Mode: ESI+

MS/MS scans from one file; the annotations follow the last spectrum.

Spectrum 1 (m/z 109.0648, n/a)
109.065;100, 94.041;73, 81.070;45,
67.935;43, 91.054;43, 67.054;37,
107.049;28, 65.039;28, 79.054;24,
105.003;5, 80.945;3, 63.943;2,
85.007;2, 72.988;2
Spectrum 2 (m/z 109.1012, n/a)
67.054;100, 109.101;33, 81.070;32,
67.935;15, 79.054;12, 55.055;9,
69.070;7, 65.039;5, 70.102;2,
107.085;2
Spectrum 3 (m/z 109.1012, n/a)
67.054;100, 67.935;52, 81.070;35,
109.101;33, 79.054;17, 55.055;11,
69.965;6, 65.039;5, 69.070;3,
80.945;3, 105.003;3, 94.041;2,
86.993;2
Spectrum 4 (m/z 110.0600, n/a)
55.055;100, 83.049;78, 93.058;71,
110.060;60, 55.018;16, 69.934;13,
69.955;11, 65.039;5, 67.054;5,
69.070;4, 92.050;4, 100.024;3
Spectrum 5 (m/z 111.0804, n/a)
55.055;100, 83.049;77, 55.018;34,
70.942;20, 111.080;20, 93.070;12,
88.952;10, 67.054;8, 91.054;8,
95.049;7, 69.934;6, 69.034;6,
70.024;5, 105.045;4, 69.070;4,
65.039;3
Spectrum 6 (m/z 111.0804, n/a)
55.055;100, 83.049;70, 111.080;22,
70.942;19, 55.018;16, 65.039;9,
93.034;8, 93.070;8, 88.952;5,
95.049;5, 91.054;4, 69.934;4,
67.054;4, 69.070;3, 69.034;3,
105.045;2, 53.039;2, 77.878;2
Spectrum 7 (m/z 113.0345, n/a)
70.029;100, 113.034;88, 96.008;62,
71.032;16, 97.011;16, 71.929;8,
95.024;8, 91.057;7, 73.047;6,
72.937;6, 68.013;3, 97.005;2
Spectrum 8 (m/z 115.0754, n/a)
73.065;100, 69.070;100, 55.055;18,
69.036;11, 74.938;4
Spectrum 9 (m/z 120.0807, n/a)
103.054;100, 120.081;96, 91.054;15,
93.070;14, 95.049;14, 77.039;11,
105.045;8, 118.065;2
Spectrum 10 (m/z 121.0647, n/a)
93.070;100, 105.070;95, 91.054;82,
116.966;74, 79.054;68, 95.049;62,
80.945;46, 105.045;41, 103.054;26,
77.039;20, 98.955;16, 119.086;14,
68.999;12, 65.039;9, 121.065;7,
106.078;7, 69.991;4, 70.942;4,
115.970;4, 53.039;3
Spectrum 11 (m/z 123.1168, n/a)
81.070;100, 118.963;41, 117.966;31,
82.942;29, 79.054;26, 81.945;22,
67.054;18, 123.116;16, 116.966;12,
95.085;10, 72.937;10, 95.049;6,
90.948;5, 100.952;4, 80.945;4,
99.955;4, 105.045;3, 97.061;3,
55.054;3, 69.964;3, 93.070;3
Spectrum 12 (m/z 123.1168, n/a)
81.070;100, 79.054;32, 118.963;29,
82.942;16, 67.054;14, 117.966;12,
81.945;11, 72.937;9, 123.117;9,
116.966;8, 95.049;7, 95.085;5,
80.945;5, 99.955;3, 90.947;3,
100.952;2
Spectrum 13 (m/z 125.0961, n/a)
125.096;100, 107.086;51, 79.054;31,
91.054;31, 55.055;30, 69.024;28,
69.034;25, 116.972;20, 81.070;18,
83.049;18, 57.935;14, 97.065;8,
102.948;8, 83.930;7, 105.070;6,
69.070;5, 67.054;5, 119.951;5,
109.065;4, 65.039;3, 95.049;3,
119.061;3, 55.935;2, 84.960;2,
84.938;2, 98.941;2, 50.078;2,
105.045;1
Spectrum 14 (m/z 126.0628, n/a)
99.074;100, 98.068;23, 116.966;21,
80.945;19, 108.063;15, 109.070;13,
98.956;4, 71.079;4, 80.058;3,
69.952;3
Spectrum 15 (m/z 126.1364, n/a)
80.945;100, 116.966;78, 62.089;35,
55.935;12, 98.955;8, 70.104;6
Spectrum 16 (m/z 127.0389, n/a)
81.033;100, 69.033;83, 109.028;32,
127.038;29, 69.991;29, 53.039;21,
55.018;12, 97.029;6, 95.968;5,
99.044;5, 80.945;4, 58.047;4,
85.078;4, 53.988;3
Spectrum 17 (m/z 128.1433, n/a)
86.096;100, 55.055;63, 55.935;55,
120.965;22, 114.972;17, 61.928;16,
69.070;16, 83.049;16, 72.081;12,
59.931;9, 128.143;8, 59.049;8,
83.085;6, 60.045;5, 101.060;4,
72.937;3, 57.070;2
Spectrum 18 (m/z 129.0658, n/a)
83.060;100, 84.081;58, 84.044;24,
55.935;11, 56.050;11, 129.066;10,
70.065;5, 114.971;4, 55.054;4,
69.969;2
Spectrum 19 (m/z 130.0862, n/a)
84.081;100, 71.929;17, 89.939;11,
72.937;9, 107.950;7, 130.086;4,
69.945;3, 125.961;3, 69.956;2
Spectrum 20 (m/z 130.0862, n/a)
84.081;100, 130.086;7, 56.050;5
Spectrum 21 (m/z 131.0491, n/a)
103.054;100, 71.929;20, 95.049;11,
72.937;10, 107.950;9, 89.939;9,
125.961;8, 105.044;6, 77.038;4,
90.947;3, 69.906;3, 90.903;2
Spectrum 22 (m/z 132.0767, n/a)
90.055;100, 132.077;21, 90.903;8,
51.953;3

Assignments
1 (109.0648): Likely formula C7H8O ([M+H]+, ion C7H9O+).
2 (109.1012): Ion formula C8H13+; adduct and structure open.
3 (109.1012): Ion formula C8H13+; adduct and structure open.
4 (110.0600): Fragments: 83.049 C5H7O+, 55.055 C4H7+, 55.018 C3H3O+. Ion formula C6H8NO+; adduct and structure open. Estimated probability 1.00.
Ranked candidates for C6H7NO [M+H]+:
  3-oxocyclopentanecarbonitrile, N#CC1CCC(=O)C1 23%
  not listed 77%
5 (111.0804): Ion formula C7H11O+; adduct and structure open.
6 (111.0804): Main product ions: 83.049 C5H7O+, 55.055 C4H7+. Ion formula C7H11O+; adduct and structure open. Estimated probability 1.00.
7 (113.0345): Fragments: 96.008 C4H2NO2+, 95.024 C4H3N2O+, 70.029 C3H4NO+. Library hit: Uracil; C4H4N2O2; [M+H]+; O=c1cc[nH]c(=O)[nH]1.
8 (115.0754): Likely formula C6H10O2 ([M+H]+, ion C6H11O2+). Likely class: Lactones.
9 (120.0807): Main product ions: 103.054 C8H7+, 93.070 C7H9+, 91.054 C7H7+. Ion formula C8H10N+; adduct and structure open. Estimated probability 1.00.
10 (121.0647): Fragment formulas: 93.070 C7H9+, 91.054 C7H7+, 79.054 C6H7+. Ion formula C8H9O+; adduct and structure open. Likely class: Benzene and substituted derivatives. Estimated probability 1.00.
11 (123.1168): Ion formula C9H15+; adduct and structure open.
12 (123.1168): Assigned ions: 81.070 C6H9+, 79.054 C6H7+. Ion formula C9H15+; adduct and structure open. Estimated probability 0.97.
13 (125.0961): Assigned ions: 107.086 C8H11+, 79.054 C6H7+. Ion formula C8H13O+; adduct and structure open. Estimated probability 0.99.
14 (126.0628): Unknown.
15 (126.1364): No annotation.
16 (127.0389): Fragments: 109.028 C6H5O2+, 81.033 C5H5O+, 69.033 C4H5O+, 53.039 C4H5+. Ion formula C6H7O3+; adduct and structure open. Estimated probability 1.00.
17 (128.1433): Likely formula C8H17N ([M+H]+, ion C8H18N+).
18 (129.0658): Fragments: 84.044 C4H6NO+, 83.060 C4H7N2+. Ion formula C5H9N2O2+; adduct and structure open. Estimated probability 1.00.
Ranked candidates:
  Glutamine, NC(=O)CCC(N)C(=O)O as [M+H-H2O]+ 30%
  2-Amino-4-cyanobutanoic acid, N#CCCC(N)C(=O)O as [M+H]+ 17%
  5-amino-3,4-dihydro-2H-pyrrole-2-carboxylic acid, NC1=NC(C(=O)O)CC1 as [M+H]+ 6%
  not listed 47%
19 (130.0862): Likely formula C6H11NO2 ([M+H]+, ion C6H12NO2+). Likely class: Carboxylic acids and derivatives.
Ranked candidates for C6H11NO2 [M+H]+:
  Pipecolic acid, O=C(O)C1CCCCN1 48%
  N-Methyl-L-proline, CN1CCCC1C(=O)O 4%
  not listed 48%
20 (130.0862): Likely formula C6H11NO2 ([M+H]+, ion C6H12NO2+). Likely class: Carboxylic acids and derivatives.
Ranked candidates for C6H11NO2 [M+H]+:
  Pipecolic acid, O=C(O)C1CCCCN1 27%
  2-(aziridin-1-yl)butanoic acid, CCC(C(=O)O)N1CC1 5%
  not listed 68%
21 (131.0491): Ion formula C9H7O+; adduct and structure open. Estimated probability 1.00.
22 (132.0767): Likely formula C4H9N3O2 ([M+H]+, ion C4H10N3O2+). Likely class: Carboxylic acids and derivatives. Estimated probability 0.95.
Ranked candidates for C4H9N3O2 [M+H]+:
  Creatine, CN(CC(=O)O)C(=N)N 41%
  2-carbamimidamidopropanoic acid, CC(NC(=N)N)C(=O)O 6%
  not listed 53%
